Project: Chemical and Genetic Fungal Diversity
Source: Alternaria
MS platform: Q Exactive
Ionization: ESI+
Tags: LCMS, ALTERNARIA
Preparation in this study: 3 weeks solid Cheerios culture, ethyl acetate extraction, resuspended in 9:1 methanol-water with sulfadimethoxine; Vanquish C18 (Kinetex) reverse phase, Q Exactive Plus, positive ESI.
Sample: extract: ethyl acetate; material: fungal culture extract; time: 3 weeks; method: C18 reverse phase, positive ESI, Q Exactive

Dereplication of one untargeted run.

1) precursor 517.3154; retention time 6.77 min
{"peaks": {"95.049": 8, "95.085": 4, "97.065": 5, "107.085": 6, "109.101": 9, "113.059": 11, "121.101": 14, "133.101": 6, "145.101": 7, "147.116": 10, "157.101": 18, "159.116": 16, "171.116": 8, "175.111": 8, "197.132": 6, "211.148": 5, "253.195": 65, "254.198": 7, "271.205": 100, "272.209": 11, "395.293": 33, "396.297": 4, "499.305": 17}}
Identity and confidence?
Ion C30H45O7+, likely [M+H]+ of C30H44O7; structure open. (p = 0.98).
Peak formulas, by exact mass: 95.049 C6H7O+; 95.085 C7H11+; 97.065 C6H9O+; 107.085 C8H11+; 109.101 C8H13+; 113.059 C6H9O2+; 121.101 C9H13+; 133.101 C10H13+; 145.101 C11H13+; 147.116 C11H15+; 157.101 C12H13+; 159.116 C12H15+; 171.116 C13H15+; 175.111 C12H15O+; 197.132 C15H17+; 211.148 C16H19+; 253.195 C19H25+; 271.205 C19H27O+; 395.293 C27H39O2+ (loss of C3H6O5); 499.305 C30H43O6+ (loss of H2O)

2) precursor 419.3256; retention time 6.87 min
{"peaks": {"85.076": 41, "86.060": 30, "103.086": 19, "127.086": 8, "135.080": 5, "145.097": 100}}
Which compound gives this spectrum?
Formula C25H42N2O3 ([M+H]+), rings plus double bonds: 6. No structure assigned.
Peak formulas, by exact mass: 85.076 C4H9N2+; 86.060 C4H8NO+; 103.086 C4H11N2O+; 127.086 C6H11N2O+; 135.080 C9H11O+; 145.097 C6H13N2O2+

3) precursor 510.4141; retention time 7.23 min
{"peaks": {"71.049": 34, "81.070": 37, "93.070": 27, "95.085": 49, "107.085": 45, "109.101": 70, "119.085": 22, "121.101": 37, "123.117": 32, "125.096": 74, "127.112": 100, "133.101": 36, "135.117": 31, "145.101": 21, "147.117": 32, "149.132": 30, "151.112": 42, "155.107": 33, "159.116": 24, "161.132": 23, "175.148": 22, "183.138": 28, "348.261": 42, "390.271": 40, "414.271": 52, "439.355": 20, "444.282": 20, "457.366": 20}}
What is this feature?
Ion C30H56NO5+, likely [M+NH4]+ of C30H52O5; structure open. (p = 0.94).
Peak formulas, by exact mass: 71.049 C4H7O+; 81.070 C6H9+; 93.070 C7H9+; 95.085 C7H11+; 107.085 C8H11+; 109.101 C8H13+; 119.085 C9H11+; 121.101 C9H13+; 123.117 C9H15+; 125.096 C8H13O+; 127.112 C8H15O+; 133.101 C10H13+; 135.117 C10H15+; 145.101 C11H13+; 147.117 C11H15+; 149.132 C11H17+; 151.112 C10H15O+; 155.107 C9H15O2+; 159.116 C12H15+; 161.132 C12H17+; 175.148 C13H19+; 183.138 C11H19O2+; 439.355 C30H47O2+ (loss of H9NO3); 457.366 C30H49O3+ (loss of 2 H2O + NH3)

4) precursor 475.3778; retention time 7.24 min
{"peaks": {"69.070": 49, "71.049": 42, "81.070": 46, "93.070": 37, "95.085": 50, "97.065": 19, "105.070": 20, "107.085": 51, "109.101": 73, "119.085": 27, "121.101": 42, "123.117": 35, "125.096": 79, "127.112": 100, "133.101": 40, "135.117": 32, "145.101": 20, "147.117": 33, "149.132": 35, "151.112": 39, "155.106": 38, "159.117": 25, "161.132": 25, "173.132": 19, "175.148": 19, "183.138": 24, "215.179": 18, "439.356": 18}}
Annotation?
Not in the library, but it fragments like Panaxadiol (CC1(C)CCCC(C)(C2CCC3(C)C2C(O)CC2C4(C)CCC(O)C(C)(C)C4CCC23C)O1) offset by +13.9793 = +O -H2. Formula C30H50O4, [M+H]+. The link is tentative.
Peak formulas, by exact mass: 69.070 C5H9+; 71.049 C4H7O+; 81.070 C6H9+; 93.070 C7H9+; 95.085 C7H11+; 97.065 C6H9O+; 105.070 C8H9+; 107.085 C8H11+; 109.101 C8H13+; 119.085 C9H11+; 121.101 C9H13+; 123.117 C9H15+; 127.112 C8H15O+; 133.101 C10H13+; 135.117 C10H15+; 145.101 C11H13+; 147.117 C11H15+; 149.132 C11H17+; 151.112 C10H15O+; 159.117 C12H15+; 161.132 C12H17+; 173.132 C13H17+; 175.148 C13H19+; 215.179 C16H23+; 439.356 C30H47O2+ (loss of 2 H2O)

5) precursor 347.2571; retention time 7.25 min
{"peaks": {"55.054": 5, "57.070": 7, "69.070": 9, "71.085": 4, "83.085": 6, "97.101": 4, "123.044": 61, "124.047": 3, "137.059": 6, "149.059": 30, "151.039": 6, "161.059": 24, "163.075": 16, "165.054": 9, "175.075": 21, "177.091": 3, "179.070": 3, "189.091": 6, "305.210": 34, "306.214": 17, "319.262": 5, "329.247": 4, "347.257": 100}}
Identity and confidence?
Ion formula C22H35O3+; adduct and structure open. (p = 1.00).
Peak formulas, by exact mass: 55.054 C4H7+; 57.070 C4H9+; 69.070 C5H9+; 71.085 C5H11+; 83.085 C6H11+; 97.101 C7H13+; 123.044 C7H7O2+; 137.059 C8H9O2+; 149.059 C9H9O2+ (loss of C13H26O); 151.039 C8H7O3+ (loss of C14H28); 161.059 C10H9O2+ (loss of C12H26O); 163.075 C10H11O2+ (loss of C12H24O); 165.054 C9H9O3+ (loss of C13H26); 175.075 C11H11O2+ (loss of C11H24O); 177.091 C11H13O2+ (loss of C11H22O); 179.070 C10H11O3+ (loss of C12H24); 189.091 C12H13O2+ (loss of C10H22O); 305.210 C19H29O3+ (loss of C3H6); 319.262 C21H35O2+ (loss of CO); 329.247 C22H33O2+ (loss of H2O); 347.257 C22H35O3+ (precursor)

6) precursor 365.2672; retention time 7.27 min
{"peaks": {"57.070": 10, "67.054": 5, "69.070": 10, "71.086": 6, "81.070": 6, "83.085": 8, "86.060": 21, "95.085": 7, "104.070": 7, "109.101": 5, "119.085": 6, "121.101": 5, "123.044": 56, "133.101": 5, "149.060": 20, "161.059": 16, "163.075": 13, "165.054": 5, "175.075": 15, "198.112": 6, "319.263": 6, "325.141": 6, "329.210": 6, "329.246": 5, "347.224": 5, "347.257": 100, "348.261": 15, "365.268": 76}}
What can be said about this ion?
Ion formula C22H37O4+; adduct and structure open. Likely class: Benzene and substituted derivatives. (p = 1.00).
Peak formulas, by exact mass: 57.070 C4H9+; 67.054 C5H7+; 69.070 C5H9+; 71.086 C5H11+; 81.070 C6H9+; 83.085 C6H11+; 95.085 C7H11+; 109.101 C8H13+; 119.085 C9H11+; 121.101 C9H13+; 123.044 C7H7O2+; 133.101 C10H13+; 149.060 C9H9O2+; 161.059 C10H9O2+; 163.075 C10H11O2+; 165.054 C9H9O3+; 175.075 C11H11O2+ (loss of C11H26O2); 319.263 C21H35O2+ (loss of CH2O2); 329.246 C22H33O2+ (loss of 2 H2O); 347.257 C22H35O3+ (loss of H2O); 365.268 C22H37O4+ (precursor)

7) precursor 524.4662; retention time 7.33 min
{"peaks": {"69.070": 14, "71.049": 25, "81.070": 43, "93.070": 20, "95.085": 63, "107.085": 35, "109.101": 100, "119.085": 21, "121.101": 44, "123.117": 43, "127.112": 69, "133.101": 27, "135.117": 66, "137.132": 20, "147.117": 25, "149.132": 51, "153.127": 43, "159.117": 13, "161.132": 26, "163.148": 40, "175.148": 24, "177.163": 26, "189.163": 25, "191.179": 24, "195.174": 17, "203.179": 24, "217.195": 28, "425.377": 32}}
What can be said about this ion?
Best ion formula, uncertain: C32H62NO4+. (p = 0.63).
Peak formulas, by exact mass: 69.070 C5H9+; 71.049 C4H7O+; 81.070 C6H9+; 93.070 C7H9+; 95.085 C7H11+; 107.085 C8H11+; 109.101 C8H13+; 119.085 C9H11+; 121.101 C9H13+; 123.117 C9H15+; 127.112 C8H15O+; 133.101 C10H13+; 135.117 C10H15+; 137.132 C10H17+; 147.117 C11H15+; 149.132 C11H17+; 153.127 C10H17O+; 159.117 C12H15+; 161.132 C12H17+; 163.148 C12H19+; 175.148 C13H19+; 177.163 C13H21+; 189.163 C14H21+; 191.179 C14H23+; 195.174 C13H23O+; 203.179 C15H23+; 217.195 C16H25+; 425.377 C30H49O+ (loss of C2H13NO3)

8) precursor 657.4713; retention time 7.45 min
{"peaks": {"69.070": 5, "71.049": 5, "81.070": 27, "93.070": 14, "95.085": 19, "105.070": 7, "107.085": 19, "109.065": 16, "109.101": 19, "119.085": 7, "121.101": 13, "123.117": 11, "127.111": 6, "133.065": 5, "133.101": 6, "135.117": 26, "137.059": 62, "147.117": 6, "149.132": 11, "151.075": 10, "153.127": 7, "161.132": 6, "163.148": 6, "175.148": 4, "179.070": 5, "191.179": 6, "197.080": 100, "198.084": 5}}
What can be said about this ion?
Level 4: C40H64O7 | [M+H]+.
Peak formulas, by exact mass: 69.070 C5H9+; 71.049 C4H7O+; 81.070 C6H9+; 93.070 C7H9+; 95.085 C7H11+; 105.070 C8H9+; 107.085 C8H11+; 109.065 C7H9O+; 109.101 C8H13+; 119.085 C9H11+; 121.101 C9H13+; 123.117 C9H15+; 127.111 C8H15O+; 133.065 C9H9O+; 133.101 C10H13+; 135.117 C10H15+; 137.059 C8H9O2+; 147.117 C11H15+; 149.132 C11H17+; 151.075 C9H11O2+; 153.127 C10H17O+; 161.132 C12H17+; 163.148 C12H19+; 175.148 C13H19+; 179.070 C10H11O3+; 191.179 C14H23+; 197.080 C10H13O4+

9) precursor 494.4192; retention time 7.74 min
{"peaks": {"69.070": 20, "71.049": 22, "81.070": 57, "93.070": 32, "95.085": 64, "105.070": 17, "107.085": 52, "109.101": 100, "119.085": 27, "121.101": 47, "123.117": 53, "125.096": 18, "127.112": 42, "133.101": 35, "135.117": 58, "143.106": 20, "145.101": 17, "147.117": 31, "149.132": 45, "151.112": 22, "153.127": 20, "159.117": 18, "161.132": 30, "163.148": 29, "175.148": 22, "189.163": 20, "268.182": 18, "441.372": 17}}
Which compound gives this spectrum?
Ion C30H56NO4+, likely [M+NH4]+ of C30H52O4; structure open. (p = 0.98).
Peak formulas, by exact mass: 69.070 C5H9+; 71.049 C4H7O+; 81.070 C6H9+; 93.070 C7H9+; 95.085 C7H11+; 105.070 C8H9+; 107.085 C8H11+; 109.101 C8H13+; 119.085 C9H11+; 121.101 C9H13+; 123.117 C9H15+; 125.096 C8H13O+; 127.112 C8H15O+; 133.101 C10H13+; 135.117 C10H15+; 143.106 C8H15O2+; 145.101 C11H13+; 147.117 C11H15+; 149.132 C11H17+; 151.112 C10H15O+; 153.127 C10H17O+; 159.117 C12H15+; 161.132 C12H17+; 163.148 C12H19+; 175.148 C13H19+; 189.163 C14H21+; 268.182 C19H24O+•; 441.372 C30H49O2+ (loss of 2 H2O + NH3)

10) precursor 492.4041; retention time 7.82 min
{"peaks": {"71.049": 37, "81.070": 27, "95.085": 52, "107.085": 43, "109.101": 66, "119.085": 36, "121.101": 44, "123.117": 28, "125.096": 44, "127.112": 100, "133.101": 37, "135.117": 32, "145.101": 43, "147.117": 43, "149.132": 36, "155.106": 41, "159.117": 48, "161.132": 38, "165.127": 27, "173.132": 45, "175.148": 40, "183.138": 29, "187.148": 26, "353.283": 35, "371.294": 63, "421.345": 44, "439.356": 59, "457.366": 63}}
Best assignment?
Ion C30H54NO4+, likely [M+NH4]+ of C30H50O4; structure open. (p = 0.93).
Peak formulas, by exact mass: 71.049 C4H7O+; 81.070 C6H9+; 95.085 C7H11+; 107.085 C8H11+; 109.101 C8H13+; 119.085 C9H11+; 121.101 C9H13+; 123.117 C9H15+; 125.096 C8H13O+; 127.112 C8H15O+; 133.101 C10H13+; 135.117 C10H15+; 145.101 C11H13+; 147.117 C11H15+; 149.132 C11H17+; 155.106 C9H15O2+; 159.117 C12H15+; 161.132 C12H17+; 165.127 C11H17O+; 173.132 C13H17+; 175.148 C13H19+; 183.138 C11H19O2+; 187.148 C14H19+; 421.345 C30H45O+ (loss of H9NO3); 439.356 C30H47O2+ (loss of 2 H2O + NH3); 457.366 C30H49O3+ (loss of H2O + NH3)

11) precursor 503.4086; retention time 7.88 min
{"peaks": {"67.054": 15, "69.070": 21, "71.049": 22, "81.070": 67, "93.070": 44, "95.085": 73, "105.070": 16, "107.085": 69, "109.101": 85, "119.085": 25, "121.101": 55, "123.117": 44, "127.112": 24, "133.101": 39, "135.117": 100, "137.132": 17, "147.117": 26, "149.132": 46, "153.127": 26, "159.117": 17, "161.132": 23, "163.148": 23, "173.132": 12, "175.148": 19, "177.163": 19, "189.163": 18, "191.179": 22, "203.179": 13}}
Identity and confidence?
Ion formula C32H55O4+; adduct and structure open. (p = 0.99).
Peak formulas, by exact mass: 67.054 C5H7+; 69.070 C5H9+; 71.049 C4H7O+; 81.070 C6H9+; 93.070 C7H9+; 95.085 C7H11+; 105.070 C8H9+; 107.085 C8H11+; 109.101 C8H13+; 119.085 C9H11+; 121.101 C9H13+; 123.117 C9H15+; 127.112 C8H15O+; 133.101 C10H13+; 135.117 C10H15+; 137.132 C10H17+; 147.117 C11H15+; 149.132 C11H17+; 153.127 C10H17O+; 159.117 C12H15+; 161.132 C12H17+; 163.148 C12H19+; 173.132 C13H17+; 175.148 C13H19+; 177.163 C13H21+; 189.163 C14H21+; 191.179 C14H23+; 203.179 C15H23+

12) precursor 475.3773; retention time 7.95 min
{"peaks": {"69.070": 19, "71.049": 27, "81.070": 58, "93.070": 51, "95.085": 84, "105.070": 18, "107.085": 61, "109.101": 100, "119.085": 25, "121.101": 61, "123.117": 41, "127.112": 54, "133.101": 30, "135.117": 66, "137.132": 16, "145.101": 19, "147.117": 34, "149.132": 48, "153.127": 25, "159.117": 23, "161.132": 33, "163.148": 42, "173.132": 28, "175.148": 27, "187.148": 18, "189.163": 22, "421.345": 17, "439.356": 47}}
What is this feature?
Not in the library, but it fragments like Panaxadiol (CC1(C)CCCC(C)(C2CCC3(C)C2C(O)CC2C4(C)CCC(O)C(C)(C)C4CCC23C)O1) offset by +13.9793 = +O -H2. Likely C30H50O4, observed as [M+H]+. Probably CH2 oxidized to a carbonyl; the site is not known. The scaffold is a hypothesis.
Peak formulas, by exact mass: 69.070 C5H9+; 71.049 C4H7O+; 81.070 C6H9+; 93.070 C7H9+; 95.085 C7H11+; 105.070 C8H9+; 107.085 C8H11+; 109.101 C8H13+; 119.085 C9H11+; 121.101 C9H13+; 123.117 C9H15+; 127.112 C8H15O+; 133.101 C10H13+; 135.117 C10H15+; 137.132 C10H17+; 145.101 C11H13+; 147.117 C11H15+; 149.132 C11H17+; 159.117 C12H15+; 161.132 C12H17+; 163.148 C12H19+; 173.132 C13H17+; 175.148 C13H19+; 187.148 C14H19+; 189.163 C14H21+; 421.345 C30H45O+ (loss of 3 H2O); 439.356 C30H47O2+ (loss of 2 H2O)

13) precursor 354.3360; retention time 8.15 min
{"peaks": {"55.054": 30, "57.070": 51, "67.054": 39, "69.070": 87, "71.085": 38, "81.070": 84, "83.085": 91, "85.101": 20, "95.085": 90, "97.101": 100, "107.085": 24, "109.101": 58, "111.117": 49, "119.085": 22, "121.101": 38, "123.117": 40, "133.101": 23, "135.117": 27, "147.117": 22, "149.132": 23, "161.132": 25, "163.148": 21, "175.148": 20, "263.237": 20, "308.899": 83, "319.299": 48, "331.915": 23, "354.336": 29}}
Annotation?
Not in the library, but it fragments like FA 22:1 amide offset by +15.9949 = +O. Likely C22H43NO2, observed as [M+H]+. The scaffold is a hypothesis.
Peak formulas, by exact mass: 55.054 C4H7+; 57.070 C4H9+; 67.054 C5H7+; 69.070 C5H9+; 71.085 C5H11+; 81.070 C6H9+; 83.085 C6H11+; 85.101 C6H13+; 95.085 C7H11+; 97.101 C7H13+; 107.085 C8H11+; 109.101 C8H13+; 111.117 C8H15+; 121.101 C9H13+; 123.117 C9H15+; 135.117 C10H15+; 149.132 C11H17+; 163.148 C12H19+ (loss of C10H25NO2); 319.299 C22H39O+ (loss of H2O + NH3); 354.336 C22H44NO2+ (precursor)

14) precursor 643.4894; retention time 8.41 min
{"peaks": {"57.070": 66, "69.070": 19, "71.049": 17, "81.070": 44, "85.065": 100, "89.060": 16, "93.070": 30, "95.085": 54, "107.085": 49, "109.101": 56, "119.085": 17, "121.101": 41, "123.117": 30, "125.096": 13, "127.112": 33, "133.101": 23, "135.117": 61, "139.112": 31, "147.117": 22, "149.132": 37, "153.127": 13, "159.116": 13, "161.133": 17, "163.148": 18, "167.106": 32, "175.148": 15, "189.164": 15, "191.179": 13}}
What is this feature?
Ion formula C38H68NaO6+; adduct and structure open. This ion alone may not settle the call. (p = 0.92).
Peak formulas, by exact mass: 57.070 C4H9+; 69.070 C5H9+; 71.049 C4H7O+; 81.070 C6H9+; 85.065 C5H9O+; 93.070 C7H9+; 95.085 C7H11+; 107.085 C8H11+; 109.101 C8H13+; 119.085 C9H11+; 121.101 C9H13+; 123.117 C9H15+; 125.096 C8H13O+; 127.112 C8H15O+; 133.101 C10H13+; 135.117 C10H15+; 139.112 C9H15O+; 147.117 C11H15+; 149.132 C11H17+; 153.127 C10H17O+; 159.116 C12H15+; 161.133 C12H17+; 163.148 C12H19+; 167.106 C10H15O2+; 175.148 C13H19+; 189.164 C14H21+; 191.179 C14H23+

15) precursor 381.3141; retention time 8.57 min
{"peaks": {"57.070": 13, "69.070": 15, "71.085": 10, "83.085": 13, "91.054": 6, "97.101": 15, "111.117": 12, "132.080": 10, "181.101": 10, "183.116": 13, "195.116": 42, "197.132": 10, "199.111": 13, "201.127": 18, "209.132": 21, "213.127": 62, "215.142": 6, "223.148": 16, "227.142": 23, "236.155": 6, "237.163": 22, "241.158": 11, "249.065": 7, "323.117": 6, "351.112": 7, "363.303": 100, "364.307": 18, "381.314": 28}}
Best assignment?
Ion formula C27H41O+; adduct and structure open. (p = 0.99).
Peak formulas, by exact mass: 57.070 C4H9+; 69.070 C5H9+; 71.085 C5H11+; 83.085 C6H11+; 91.054 C7H7+; 97.101 C7H13+; 111.117 C8H15+; 181.101 C14H13+; 183.116 C14H15+ (loss of C13H26O); 195.116 C15H15+ (loss of C12H26O); 197.132 C15H17+ (loss of C12H24O); 199.111 C14H15O+ (loss of C13H26); 201.127 C14H17O+ (loss of C13H24); 209.132 C16H17+ (loss of C11H24O); 213.127 C15H17O+ (loss of C12H24); 215.142 C15H19O+ (loss of C12H22); 223.148 C17H19+ (loss of C10H22O); 227.142 C16H19O+ (loss of C11H22); 237.163 C18H21+ (loss of C9H20O); 241.158 C17H21O+ (loss of C10H20); 363.303 C27H39+ (loss of H2O); 381.314 C27H41O+ (precursor)

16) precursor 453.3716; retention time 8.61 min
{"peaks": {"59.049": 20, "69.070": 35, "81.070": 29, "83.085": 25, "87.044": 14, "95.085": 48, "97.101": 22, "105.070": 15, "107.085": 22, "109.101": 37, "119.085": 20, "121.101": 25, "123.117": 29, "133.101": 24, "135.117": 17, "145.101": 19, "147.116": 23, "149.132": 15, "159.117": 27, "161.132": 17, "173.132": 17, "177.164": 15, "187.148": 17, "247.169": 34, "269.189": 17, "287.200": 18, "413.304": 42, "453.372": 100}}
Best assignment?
Ion formula C31H49O2+; adduct and structure open. (p = 1.00).
Peak formulas, by exact mass: 59.049 C3H7O+; 69.070 C5H9+; 81.070 C6H9+; 83.085 C6H11+; 87.044 C4H7O2+; 95.085 C7H11+; 97.101 C7H13+; 105.070 C8H9+; 107.085 C8H11+; 109.101 C8H13+; 119.085 C9H11+; 121.101 C9H13+; 123.117 C9H15+; 133.101 C10H13+; 135.117 C10H15+; 145.101 C11H13+; 147.116 C11H15+; 149.132 C11H17+; 159.117 C12H15+; 161.132 C12H17+; 173.132 C13H17+; 177.164 C13H21+; 187.148 C14H19+; 247.169 C16H23O2+; 269.189 C19H25O+ (loss of C12H24O); 287.200 C19H27O2+ (loss of C12H22); 453.372 C31H49O2+ (precursor)

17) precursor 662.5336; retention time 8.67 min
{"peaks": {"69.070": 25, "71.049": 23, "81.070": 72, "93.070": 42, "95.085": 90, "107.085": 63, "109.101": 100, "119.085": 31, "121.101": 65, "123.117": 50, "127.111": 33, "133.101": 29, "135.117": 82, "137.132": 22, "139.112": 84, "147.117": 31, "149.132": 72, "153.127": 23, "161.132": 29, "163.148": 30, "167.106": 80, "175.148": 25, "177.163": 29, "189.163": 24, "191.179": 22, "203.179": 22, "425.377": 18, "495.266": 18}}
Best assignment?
Ion C40H72NO6+, likely [M+NH4]+ of C40H68O6; structure open. (p = 0.94).
Peak formulas, by exact mass: 69.070 C5H9+; 71.049 C4H7O+; 81.070 C6H9+; 93.070 C7H9+; 95.085 C7H11+; 107.085 C8H11+; 109.101 C8H13+; 119.085 C9H11+; 121.101 C9H13+; 123.117 C9H15+; 127.111 C8H15O+; 133.101 C10H13+; 135.117 C10H15+; 137.132 C10H17+; 139.112 C9H15O+; 147.117 C11H15+; 149.132 C11H17+; 153.127 C10H17O+; 161.132 C12H17+; 163.148 C12H19+; 167.106 C10H15O2+; 175.148 C13H19+; 177.163 C13H21+; 189.163 C14H21+; 191.179 C14H23+; 203.179 C15H23+; 425.377 C30H49O+

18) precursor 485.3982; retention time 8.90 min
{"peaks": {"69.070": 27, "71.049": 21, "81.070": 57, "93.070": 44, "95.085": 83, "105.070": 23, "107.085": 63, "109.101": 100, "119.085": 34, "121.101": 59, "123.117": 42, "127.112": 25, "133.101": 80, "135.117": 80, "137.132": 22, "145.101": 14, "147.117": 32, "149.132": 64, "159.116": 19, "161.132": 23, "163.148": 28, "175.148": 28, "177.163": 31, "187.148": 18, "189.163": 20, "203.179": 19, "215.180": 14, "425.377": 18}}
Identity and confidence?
Ion C32H53O3+, likely [M+H]+ of C32H52O3; structure open. Likely class: Prenol lipids. (p = 0.95).
Chance of each structure for C32H52O3 [M+H]+: CC(=O)OC1CCC2(C)C(CCC3(C)C2CCC2C4C5OCC4(CCC5(C)C)CCC23C)C1(C)C (7%); CC(=O)OC1CCC2(C)C3=C(CCC2C1(C)C)C1(C)CCC(C(C)CCC(=O)C(C)C)C1(C)CC3 (6%); CC(=O)OC1CCC23CC24CCC2(C)C(C(C)CCC(=O)C(C)C)CCC2(C)C4CCC3C1(C)C (3%); CC(=O)OC1CC(C)(C)C2CCC3(C)C(CCC4C5C6OCC5(CCC6(C)C)CCC43C)C2(C)C1 (3%); none of these (81%)
Peak formulas, by exact mass: 69.070 C5H9+; 71.049 C4H7O+; 81.070 C6H9+; 93.070 C7H9+; 95.085 C7H11+; 105.070 C8H9+; 107.085 C8H11+; 109.101 C8H13+; 119.085 C9H11+; 121.101 C9H13+; 123.117 C9H15+; 127.112 C8H15O+; 133.101 C10H13+; 135.117 C10H15+; 137.132 C10H17+; 145.101 C11H13+; 147.117 C11H15+; 149.132 C11H17+; 159.116 C12H15+; 161.132 C12H17+; 163.148 C12H19+; 175.148 C13H19+; 177.163 C13H21+; 187.148 C14H19+; 189.163 C14H21+; 203.179 C15H23+; 215.180 C16H23+; 425.377 C30H49O+ (loss of C2H4O2)

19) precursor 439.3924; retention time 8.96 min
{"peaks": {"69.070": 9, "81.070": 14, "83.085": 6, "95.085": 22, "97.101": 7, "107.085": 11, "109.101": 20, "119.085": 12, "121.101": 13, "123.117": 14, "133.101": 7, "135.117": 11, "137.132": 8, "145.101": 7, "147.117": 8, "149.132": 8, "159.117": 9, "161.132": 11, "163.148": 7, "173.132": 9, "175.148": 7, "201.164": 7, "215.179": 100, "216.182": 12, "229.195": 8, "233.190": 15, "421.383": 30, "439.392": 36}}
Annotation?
Ion formula C31H51O+; adduct and structure open. (p = 1.00).
Peak formulas, by exact mass: 69.070 C5H9+; 81.070 C6H9+; 83.085 C6H11+; 95.085 C7H11+; 97.101 C7H13+; 107.085 C8H11+; 109.101 C8H13+; 119.085 C9H11+; 121.101 C9H13+; 123.117 C9H15+; 133.101 C10H13+; 135.117 C10H15+; 137.132 C10H17+; 145.101 C11H13+; 147.117 C11H15+; 149.132 C11H17+; 159.117 C12H15+; 161.132 C12H17+; 163.148 C12H19+; 173.132 C13H17+; 175.148 C13H19+; 201.164 C15H21+; 215.179 C16H23+; 229.195 C17H25+; 233.190 C16H25O+; 421.383 C31H49+ (loss of H2O); 439.392 C31H51O+ (precursor)

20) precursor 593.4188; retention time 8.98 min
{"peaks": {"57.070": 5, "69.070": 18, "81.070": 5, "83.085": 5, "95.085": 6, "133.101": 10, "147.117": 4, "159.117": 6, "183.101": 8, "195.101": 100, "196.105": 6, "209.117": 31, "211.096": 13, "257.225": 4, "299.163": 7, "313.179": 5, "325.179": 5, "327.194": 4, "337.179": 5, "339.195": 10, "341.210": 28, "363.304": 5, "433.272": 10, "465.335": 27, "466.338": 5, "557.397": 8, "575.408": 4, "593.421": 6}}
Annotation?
Best ion formula, uncertain: C38H57O5+. (p = 0.76).
Peak formulas, by exact mass: 57.070 C4H9+; 69.070 C5H9+; 81.070 C6H9+; 83.085 C6H11+; 95.085 C7H11+; 133.101 C10H13+; 147.117 C11H15+; 159.117 C12H15+; 183.101 C10H15O3+; 195.101 C11H15O3+; 209.117 C12H17O3+; 211.096 C11H15O4+; 257.225 C19H29+; 299.163 C19H23O3+; 313.179 C20H25O3+; 325.179 C21H25O3+; 327.194 C21H27O3+; 337.179 C22H25O3+; 339.195 C22H27O3+; 341.210 C22H29O3+; 363.304 C27H39+; 433.272 C29H37O3+ (loss of C9H20O2); 465.335 C31H45O3+ (loss of C7H12O2); 557.397 C38H53O3+ (loss of 2 H2O); 575.408 C38H55O4+ (loss of H2O); 593.421 C38H57O5+ (precursor)

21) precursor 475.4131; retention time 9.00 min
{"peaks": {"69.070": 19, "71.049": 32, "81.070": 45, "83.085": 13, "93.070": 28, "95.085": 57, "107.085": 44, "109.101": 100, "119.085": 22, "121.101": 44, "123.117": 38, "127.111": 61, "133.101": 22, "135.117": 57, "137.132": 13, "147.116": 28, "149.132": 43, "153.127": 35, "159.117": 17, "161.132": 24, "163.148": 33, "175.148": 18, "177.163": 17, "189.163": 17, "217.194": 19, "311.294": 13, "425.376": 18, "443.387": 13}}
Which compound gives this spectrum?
Level 3: related to the [M+H]+ ion of Panaxadiol, CC1(C)CCCC(C)(C2CCC3(C)C2C(O)CC2C4(C)CCC(O)C(C)(C)C4CCC23C)O1, with +CH2 (+14.0157 Da). Formula C31H54O3, [M+H]+. Suggests one more CH2 (methylated form or homolog). Treat the relationship as a lead only.
Peak formulas, by exact mass: 69.070 C5H9+; 71.049 C4H7O+; 81.070 C6H9+; 83.085 C6H11+; 93.070 C7H9+; 95.085 C7H11+; 107.085 C8H11+; 109.101 C8H13+; 119.085 C9H11+; 121.101 C9H13+; 123.117 C9H15+; 127.111 C8H15O+; 133.101 C10H13+; 135.117 C10H15+; 137.132 C10H17+; 147.116 C11H15+; 149.132 C11H17+; 159.117 C12H15+; 161.132 C12H17+; 163.148 C12H19+; 175.148 C13H19+; 177.163 C13H21+; 189.163 C14H21+; 217.194 C16H25+; 425.376 C30H49O+ (loss of CH6O2); 443.387 C30H51O2+ (loss of CH4O)

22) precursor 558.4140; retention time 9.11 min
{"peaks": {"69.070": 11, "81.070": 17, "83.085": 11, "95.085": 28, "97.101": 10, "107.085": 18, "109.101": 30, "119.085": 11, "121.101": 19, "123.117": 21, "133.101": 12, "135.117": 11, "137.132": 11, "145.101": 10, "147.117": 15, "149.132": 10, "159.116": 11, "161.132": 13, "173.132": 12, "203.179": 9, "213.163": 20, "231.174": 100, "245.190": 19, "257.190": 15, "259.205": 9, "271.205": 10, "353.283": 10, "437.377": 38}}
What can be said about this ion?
Ion formula C34H56NO5+; adduct and structure open. (p = 1.00).
Peak formulas, by exact mass: 69.070 C5H9+; 81.070 C6H9+; 83.085 C6H11+; 95.085 C7H11+; 97.101 C7H13+; 107.085 C8H11+; 109.101 C8H13+; 119.085 C9H11+; 121.101 C9H13+; 123.117 C9H15+; 133.101 C10H13+; 135.117 C10H15+; 137.132 C10H17+; 145.101 C11H13+; 147.117 C11H15+; 149.132 C11H17+; 159.116 C12H15+; 161.132 C12H17+; 173.132 C13H17+; 203.179 C15H23+; 213.163 C16H21+; 231.174 C16H23O+; 245.190 C17H25O+; 257.190 C18H25O+; 259.205 C18H27O+; 271.205 C19H27O+; 353.283 C25H37O+; 437.377 C31H49O+ (loss of C3H7NO4)
